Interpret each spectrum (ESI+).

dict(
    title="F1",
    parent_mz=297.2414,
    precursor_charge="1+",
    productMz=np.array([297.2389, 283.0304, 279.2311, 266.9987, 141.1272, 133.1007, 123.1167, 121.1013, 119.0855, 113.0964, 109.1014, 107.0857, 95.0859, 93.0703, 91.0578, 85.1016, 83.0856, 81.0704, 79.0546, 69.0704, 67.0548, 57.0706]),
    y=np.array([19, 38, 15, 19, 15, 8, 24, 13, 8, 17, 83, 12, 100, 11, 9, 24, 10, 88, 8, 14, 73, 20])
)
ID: Composition C18H33O3+; not identified further. It comes off at 5.8 min.
Assigned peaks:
279.2311 = C18H31O2+ (loss of H2O)
141.1272 = C9H17O+
133.1007 = C10H13+
123.1167 = C9H15+
121.1013 = C9H13+
119.0855 = C9H11+
113.0964 = C7H13O+
109.1014 = C8H13+
107.0857 = C8H11+
95.0859 = C7H11+
93.0703 = C7H9+
85.1016 = C6H13+
83.0856 = C6H11+
81.0704 = C6H9+
79.0546 = C6H7+
69.0704 = C5H9+
67.0548 = C5H7+
57.0706 = C4H9+

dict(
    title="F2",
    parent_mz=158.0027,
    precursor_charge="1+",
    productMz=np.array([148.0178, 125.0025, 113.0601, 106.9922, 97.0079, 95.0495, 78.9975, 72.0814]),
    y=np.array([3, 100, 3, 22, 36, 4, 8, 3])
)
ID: Not annotated. It comes off at 2.9 min.

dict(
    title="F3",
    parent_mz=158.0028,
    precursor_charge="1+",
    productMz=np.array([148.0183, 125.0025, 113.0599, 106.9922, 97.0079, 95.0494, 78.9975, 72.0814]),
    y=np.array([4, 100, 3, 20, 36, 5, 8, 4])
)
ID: Unknown. It comes off at 2.4 min.

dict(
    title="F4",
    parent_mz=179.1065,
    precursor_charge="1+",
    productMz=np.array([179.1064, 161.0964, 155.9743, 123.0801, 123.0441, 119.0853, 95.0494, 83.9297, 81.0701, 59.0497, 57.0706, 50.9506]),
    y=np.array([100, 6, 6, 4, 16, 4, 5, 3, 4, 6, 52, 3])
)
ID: Composition C11H15O2+; not identified further. It comes off at 4.6 min.
Assigned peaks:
179.1064 = C11H15O2+ precursor
161.0964 = C11H13O+ (loss of H2O)
123.0801 = C8H11O+ (loss of C3H4O)
123.0441 = C7H7O2+ (loss of C4H8)
119.0853 = C9H11+ (loss of C2H4O2)
95.0494 = C6H7O+ (loss of C5H8O)
81.0701 = C6H9+ (loss of C5H6O2)
59.0497 = C3H7O+
57.0706 = C4H9+

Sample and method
Instrument: Q Exactive HF
Study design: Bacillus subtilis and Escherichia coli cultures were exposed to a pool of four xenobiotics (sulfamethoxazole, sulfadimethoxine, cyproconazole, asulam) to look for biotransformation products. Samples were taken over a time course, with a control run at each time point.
Sample metadata: run type: blank; method: Q Exactive HF
Dataset: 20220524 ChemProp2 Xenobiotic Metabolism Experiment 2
